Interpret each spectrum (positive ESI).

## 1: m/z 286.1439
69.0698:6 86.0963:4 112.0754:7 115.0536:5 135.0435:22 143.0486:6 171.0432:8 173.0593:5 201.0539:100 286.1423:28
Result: Neutral formula C17H19NO3 ([M+H]+); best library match Piperine, SMILES O=C(C=CC=Cc1ccc2c(c1)OCO2)N1CCCCC1. Compound class: Alkaloids and derivatives.
Assigned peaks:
  69.0698: C5H9+
  86.0963: C5H12N+ from *N1CCCCC1
  112.0754: C6H10NO+ from *C(=O)N1CCCCC1
  115.0536: C9H7+
  135.0435: C8H7O2+
  143.0486: C10H7O+
  171.0432: C11H7O2+
  173.0593: C11H9O2+ from *C=CC=Cc1ccc2c(c1)OCO2
  201.0539: C12H9O3+ from *C(=O)C=CC=Cc1ccc2c(c1)OCO2
  286.1423: C17H20NO3+ precursor

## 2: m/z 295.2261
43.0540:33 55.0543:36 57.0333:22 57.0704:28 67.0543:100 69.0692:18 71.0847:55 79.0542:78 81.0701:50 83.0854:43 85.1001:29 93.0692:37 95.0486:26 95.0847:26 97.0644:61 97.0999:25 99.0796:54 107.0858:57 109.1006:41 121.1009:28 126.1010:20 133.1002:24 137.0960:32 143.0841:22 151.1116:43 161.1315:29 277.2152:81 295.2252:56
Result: Ion C18H31O3+, likely [M+H]+ of C18H30O3; structure open. (p = 0.70).
Assigned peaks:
  43.0540: C3H7+
  55.0543: C4H7+
  57.0333: C3H5O+
  57.0704: C4H9+
  67.0543: C5H7+
  69.0692: C5H9+
  71.0847: C5H11+
  79.0542: C6H7+
  81.0701: C6H9+
  83.0854: C6H11+
  85.1001: C6H13+
  93.0692: C7H9+
  95.0486: C6H7O+
  95.0847: C7H11+
  97.0644: C6H9O+
  99.0796: C6H11O+
  107.0858: C8H11+
  109.1006: C8H13+
  121.1009: C9H13+
  133.1002: C10H13+
  137.0960: C9H13O+
  151.1116: C10H15O+
  161.1315: C12H17+
  277.2152: C18H29O2+ loss of H2O
  295.2252: C18H31O3+ precursor

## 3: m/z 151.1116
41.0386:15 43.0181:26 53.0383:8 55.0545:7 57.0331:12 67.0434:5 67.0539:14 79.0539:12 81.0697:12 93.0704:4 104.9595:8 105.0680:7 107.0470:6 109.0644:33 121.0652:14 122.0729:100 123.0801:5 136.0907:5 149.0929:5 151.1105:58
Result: Ion C10H15O+, likely [M+H]+ of C10H14O; structure open. (p = 0.92).
Assigned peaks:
  41.0386: C3H5+
  43.0181: C2H3O+
  53.0383: C4H5+ loss of C6H10O
  55.0545: C4H7+ loss of C6H8O
  57.0331: C3H5O+ loss of C7H10
  67.0539: C5H7+ loss of C5H8O
  79.0539: C6H7+ loss of C4H8O
  81.0697: C6H9+ loss of C4H6O
  93.0704: C7H9+ loss of C3H6O
  109.0644: C7H9O+ loss of C3H6
  121.0652: C8H9O+ loss of C2H6
  122.0729: C8H10O+•
  123.0801: C8H11O+ loss of C2H4
  151.1105: C10H15O+ precursor

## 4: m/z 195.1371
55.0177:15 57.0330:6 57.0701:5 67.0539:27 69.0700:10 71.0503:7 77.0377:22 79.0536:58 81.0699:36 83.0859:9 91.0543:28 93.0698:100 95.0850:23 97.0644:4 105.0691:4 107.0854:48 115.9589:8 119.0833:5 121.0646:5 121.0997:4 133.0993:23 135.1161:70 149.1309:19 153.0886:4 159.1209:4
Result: Composition C12H19O2+; not identified further. Class: Lactones. (p = 1.00).
Assigned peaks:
  55.0177: C3H3O+
  57.0330: C3H5O+
  57.0701: C4H9+
  67.0539: C5H7+
  69.0700: C5H9+
  77.0377: C6H5+
  79.0536: C6H7+
  81.0699: C6H9+
  83.0859: C6H11+
  91.0543: C7H7+
  93.0698: C7H9+
  95.0850: C7H11+
  97.0644: C6H9O+ loss of C6H10O
  105.0691: C8H9+ loss of C4H10O2
  107.0854: C8H11+ loss of C4H8O2
  121.0646: C8H9O+ loss of C4H10O
  135.1161: C10H15+ loss of C2H4O2

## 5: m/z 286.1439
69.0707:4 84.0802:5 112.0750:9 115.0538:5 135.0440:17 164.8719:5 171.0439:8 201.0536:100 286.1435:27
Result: C17H19NO3, seen as [M+H]+. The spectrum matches Piperine, O=C(C=CC=Cc1ccc2c(c1)OCO2)N1CCCCC1 (MSI level 2). Compound class: Alkaloids and derivatives.
Assigned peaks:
  69.0707: C5H9+
  84.0802: C5H10N+ tetrahydropyridinium (piperidine type)
  112.0750: C6H10NO+ from *C(=O)N1CCCCC1
  115.0538: C9H7+
  135.0440: C8H7O2+
  171.0439: C11H7O2+
  201.0536: C12H9O3+ from *C(=O)C=CC=Cc1ccc2c(c1)OCO2
  286.1435: C17H20NO3+ precursor

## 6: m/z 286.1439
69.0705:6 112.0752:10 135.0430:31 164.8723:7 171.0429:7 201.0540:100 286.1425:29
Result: Piperine, C17H19NO3, [M+H]+, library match (level 2). SMILES O=C(C=CC=Cc1ccc2c(c1)OCO2)N1CCCCC1. Compound class: Alkaloids and derivatives.
Assigned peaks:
  69.0705: C5H9+
  112.0752: C6H10NO+ from *C(=O)N1CCCCC1
  135.0430: C8H7O2+
  171.0429: C11H7O2+
  201.0540: C12H9O3+ from *C(=O)C=CC=Cc1ccc2c(c1)OCO2
  286.1425: C17H20NO3+ precursor

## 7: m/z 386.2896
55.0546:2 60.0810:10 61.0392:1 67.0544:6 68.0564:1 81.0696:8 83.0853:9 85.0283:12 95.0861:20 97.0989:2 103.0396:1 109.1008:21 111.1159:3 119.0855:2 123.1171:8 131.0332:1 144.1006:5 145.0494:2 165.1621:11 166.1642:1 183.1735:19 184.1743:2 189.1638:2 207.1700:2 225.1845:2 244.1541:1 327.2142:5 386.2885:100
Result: [M+H]+ of CAR 14:1;O, C21H39NO5 (rule-based lipid annotation). The places of the oxygens and of any double bond are not determined.
Assigned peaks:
  55.0546: C4H7+
  60.0810: C3H10N+
  67.0544: C5H7+
  81.0696: C6H9+
  83.0853: C6H11+
  85.0283: C4H5O2+
  95.0861: C7H11+
  103.0396: C4H7O3+
  109.1008: C8H13+
  111.1159: C8H15+
  119.0855: C9H11+
  123.1171: C9H15+
  131.0332: C5H7O4+
  144.1006: C7H14NO2+
  145.0494: C6H9O4+
  183.1735: C12H23O+
  189.1638: C14H21+
  225.1845: C14H25O2+
  244.1541: C12H22NO4+
  386.2885: C21H40NO5+ precursor

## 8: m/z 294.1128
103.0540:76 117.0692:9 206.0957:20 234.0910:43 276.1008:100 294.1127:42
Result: Putatively oxaprozin (C18H15NO3, [M+H]+): c1ccccc1-c1oc(CCC(=O)O)nc1-c1ccccc1. (Organoheterocyclic compounds / Azoles).
Assigned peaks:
  103.0540: C8H7+
  117.0692: C9H9+
  206.0957: C15H12N+ loss of C3H4O3
  234.0910: C16H12NO+ from *Cc1nc(-c2ccccc2)c(-c2ccccc2)o1
  276.1008: C18H14NO2+ loss of H2O
  294.1127: C18H16NO3+ precursor

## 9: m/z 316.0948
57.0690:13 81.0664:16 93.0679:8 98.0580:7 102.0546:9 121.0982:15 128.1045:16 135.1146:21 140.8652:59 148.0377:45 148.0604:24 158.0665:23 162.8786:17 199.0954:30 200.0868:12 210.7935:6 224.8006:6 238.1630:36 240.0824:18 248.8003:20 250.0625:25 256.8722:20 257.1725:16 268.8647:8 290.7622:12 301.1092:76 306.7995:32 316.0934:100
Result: No annotation.

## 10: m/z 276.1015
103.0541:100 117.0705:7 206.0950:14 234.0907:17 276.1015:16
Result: oxaprozin, O=C(O)CCc1nc(-c2ccccc2)c(-c2ccccc2)o1; C18H15NO3, [M+H-H2O]+. No standard was run. Class: Azoles. (p = 0.91).
Assigned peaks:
  103.0541: C8H7+
  117.0705: C9H9+
  206.0950: C15H12N+ loss of C3H2O2
  234.0907: C16H12NO+ loss of C2H2O
  276.1015: C18H14NO2+ precursor
Chance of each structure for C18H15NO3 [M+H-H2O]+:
  oxaprozin, O=C(O)CCc1nc(-c2ccccc2)c(-c2ccccc2)o1: 91%
  something else: 9%

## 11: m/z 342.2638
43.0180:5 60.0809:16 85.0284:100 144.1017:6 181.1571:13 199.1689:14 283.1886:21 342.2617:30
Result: CAR 12:1, C19H35NO4, [M+H]+; acylcarnitine by its class-specific fragments.
Assigned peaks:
  43.0180: C2H3O+
  60.0809: C3H10N+
  85.0284: C4H5O2+
  144.1017: C7H14NO2+
  199.1689: C12H23O2+
  283.1886: C16H27O4+ loss of C3H9N
  342.2617: C19H36NO4+ precursor

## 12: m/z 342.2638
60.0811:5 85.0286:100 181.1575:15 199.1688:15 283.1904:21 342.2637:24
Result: Lipid: CAR 12:1 (C19H35NO4, [M+H]+).
Assigned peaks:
  60.0811: C3H10N+
  85.0286: C4H5O2+
  181.1575: C12H21O+
  199.1688: C12H23O2+
  283.1904: C16H27O4+ loss of C3H9N
  342.2637: C19H36NO4+ precursor

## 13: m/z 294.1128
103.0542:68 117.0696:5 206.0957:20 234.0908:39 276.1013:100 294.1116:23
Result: C18H15NO3, seen as [M+H]+. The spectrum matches oxaprozin, C(=O)(O)CCc1nc(-c2ccccc2)c(-c2ccccc2)o1 (MSI level 2). (Organoheterocyclic compounds > Azoles).
Assigned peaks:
  103.0542: C8H7+
  117.0696: C9H9+
  206.0957: C15H12N+ loss of C3H4O3
  234.0908: C16H12NO+ from *Cc1nc(-c2ccccc2)c(-c2ccccc2)o1
  276.1013: C18H14NO2+ loss of H2O
  294.1116: C18H16NO3+ precursor

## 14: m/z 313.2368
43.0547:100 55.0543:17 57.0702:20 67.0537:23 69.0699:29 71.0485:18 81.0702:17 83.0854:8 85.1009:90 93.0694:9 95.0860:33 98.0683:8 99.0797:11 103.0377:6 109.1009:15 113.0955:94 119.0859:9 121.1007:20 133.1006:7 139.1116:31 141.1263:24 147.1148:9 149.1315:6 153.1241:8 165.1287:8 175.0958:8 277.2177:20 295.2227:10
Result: Composition C18H33O4+; not identified further. (p = 0.99).
Assigned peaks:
  43.0547: C3H7+
  55.0543: C4H7+
  57.0702: C4H9+
  67.0537: C5H7+
  69.0699: C5H9+
  71.0485: C4H7O+
  81.0702: C6H9+
  83.0854: C6H11+
  85.1009: C6H13+
  93.0694: C7H9+
  95.0860: C7H11+
  99.0797: C6H11O+
  109.1009: C8H13+
  113.0955: C7H13O+
  119.0859: C9H11+
  121.1007: C9H13+
  133.1006: C10H13+
  139.1116: C9H15O+
  141.1263: C9H17O+
  149.1315: C11H17+
  175.0958: C8H15O4+

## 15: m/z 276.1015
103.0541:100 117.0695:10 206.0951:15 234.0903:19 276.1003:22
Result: oxaprozin, O=C(O)CCc1nc(-c2ccccc2)c(-c2ccccc2)o1; C18H15NO3, [M+H-H2O]+. No standard was run. Class: Azoles. (p = 0.91).
Assigned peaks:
  103.0541: C8H7+
  117.0695: C9H9+
  206.0951: C15H12N+ loss of C3H2O2
  234.0903: C16H12NO+ loss of C2H2O
  276.1003: C18H14NO2+ precursor
Chance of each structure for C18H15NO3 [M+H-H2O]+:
  oxaprozin, O=C(O)CCc1nc(-c2ccccc2)c(-c2ccccc2)o1: 91%
  something else: 9%

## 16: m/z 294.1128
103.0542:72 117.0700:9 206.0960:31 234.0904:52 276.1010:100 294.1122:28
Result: C18H15NO3, seen as [M+H]+. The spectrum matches oxaprozin, O=C(O)CCc1nc(-c2ccccc2)c(-c2ccccc2)o1 (MSI level 2). Belongs to Organoheterocyclic compounds / Azoles.
Assigned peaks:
  103.0542: C8H7+
  117.0700: C9H9+
  206.0960: C15H12N+ loss of C3H4O3
  234.0904: C16H12NO+ from *Cc1nc(-c2ccccc2)c(-c2ccccc2)o1
  276.1010: C18H14NO2+ loss of H2O
  294.1122: C18H16NO3+ precursor

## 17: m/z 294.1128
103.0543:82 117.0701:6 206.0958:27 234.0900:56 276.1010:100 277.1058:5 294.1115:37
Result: C18H15NO3, seen as [M+H]+. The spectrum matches oxaprozin, O=C(O)CCc1nc(-c2ccccc2)c(-c2ccccc2)o1 (MSI level 2). Compound class: Organoheterocyclic compounds / Azoles.
Assigned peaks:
  103.0543: C8H7+
  117.0701: C9H9+
  206.0958: C15H12N+ loss of C3H4O3
  234.0900: C16H12NO+ from *Cc1nc(-c2ccccc2)c(-c2ccccc2)o1
  276.1010: C18H14NO2+ loss of H2O
  294.1115: C18H16NO3+ precursor

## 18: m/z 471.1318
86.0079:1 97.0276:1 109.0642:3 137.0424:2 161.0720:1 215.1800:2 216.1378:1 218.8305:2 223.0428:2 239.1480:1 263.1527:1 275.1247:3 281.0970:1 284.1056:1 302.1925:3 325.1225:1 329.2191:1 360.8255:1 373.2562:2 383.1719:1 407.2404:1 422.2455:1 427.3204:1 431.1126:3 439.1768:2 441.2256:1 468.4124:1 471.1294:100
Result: No annotation.

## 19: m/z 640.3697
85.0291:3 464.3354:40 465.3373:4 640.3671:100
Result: Not annotated.

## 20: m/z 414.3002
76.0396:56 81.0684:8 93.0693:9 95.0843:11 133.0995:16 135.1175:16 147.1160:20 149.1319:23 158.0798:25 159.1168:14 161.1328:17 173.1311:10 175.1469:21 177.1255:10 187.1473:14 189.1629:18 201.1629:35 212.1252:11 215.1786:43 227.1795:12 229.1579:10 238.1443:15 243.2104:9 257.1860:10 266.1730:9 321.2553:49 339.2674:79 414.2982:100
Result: Composition C26H40NO3+; not identified further. Class: Steroids and steroid derivatives. (p = 1.00).
Assigned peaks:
  76.0396: C2H6NO2+
  93.0693: C7H9+
  95.0843: C7H11+
  135.1175: C10H15+
  147.1160: C11H15+
  149.1319: C11H17+
  159.1168: C12H15+
  161.1328: C12H17+
  173.1311: C13H17+
  175.1469: C13H19+
  187.1473: C14H19+
  189.1629: C14H21+
  201.1629: C15H21+
  215.1786: C16H23+
  227.1795: C17H23+
  229.1579: C16H21O+
  243.2104: C18H27+
  339.2674: C24H35O+ loss of C2H5NO2
  414.2982: C26H40NO3+ precursor

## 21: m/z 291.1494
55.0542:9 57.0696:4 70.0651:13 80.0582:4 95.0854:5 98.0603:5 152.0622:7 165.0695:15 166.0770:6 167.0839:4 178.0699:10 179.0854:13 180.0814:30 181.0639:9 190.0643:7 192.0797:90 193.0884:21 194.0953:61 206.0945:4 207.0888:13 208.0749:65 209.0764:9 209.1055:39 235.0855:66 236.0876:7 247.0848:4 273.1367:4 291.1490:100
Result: Best ion formula, uncertain: C19H19N2O+. (p = 0.59).
Assigned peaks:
  55.0542: C4H7+
  57.0696: C4H9+
  70.0651: C4H8N+
  95.0854: C7H11+
  98.0603: C5H8NO+
  165.0695: C13H9+
  179.0854: C14H11+
  181.0639: C13H9O+
  190.0643: C14H8N+
  192.0797: C14H10N+ loss of C5H9NO
  193.0884: C14H11N+•
  194.0953: C14H12N+ loss of C5H7NO
  208.0749: C14H10NO+ loss of C5H9N
  235.0855: C15H11N2O+ loss of C4H8
  291.1490: C19H19N2O+ precursor

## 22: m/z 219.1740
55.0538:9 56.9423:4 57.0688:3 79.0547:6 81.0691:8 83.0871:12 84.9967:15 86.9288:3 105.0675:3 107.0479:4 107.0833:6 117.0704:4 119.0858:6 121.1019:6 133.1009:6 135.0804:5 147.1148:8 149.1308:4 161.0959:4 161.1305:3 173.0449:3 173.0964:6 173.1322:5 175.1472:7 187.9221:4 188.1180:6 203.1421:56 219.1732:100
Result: Composition C15H23O+; not identified further. (p = 0.99).
Assigned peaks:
  55.0538: C4H7+
  57.0688: C4H9+
  79.0547: C6H7+
  81.0691: C6H9+
  107.0479: C7H7O+
  117.0704: C9H9+
  119.0858: C9H11+
  121.1019: C9H13+ loss of C6H10O
  133.1009: C10H13+ loss of C5H10O
  135.0804: C9H11O+ loss of C6H12
  161.0959: C11H13O+ loss of C4H10
  173.1322: C13H17+ loss of C2H6O
  175.1472: C13H19+ loss of C2H4O
  203.1421: C14H19O+ loss of CH4
  219.1732: C15H23O+ precursor

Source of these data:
Organism or sample type: Homo sapiens
MS platform: 6545 Q-TOF LC/MS
Study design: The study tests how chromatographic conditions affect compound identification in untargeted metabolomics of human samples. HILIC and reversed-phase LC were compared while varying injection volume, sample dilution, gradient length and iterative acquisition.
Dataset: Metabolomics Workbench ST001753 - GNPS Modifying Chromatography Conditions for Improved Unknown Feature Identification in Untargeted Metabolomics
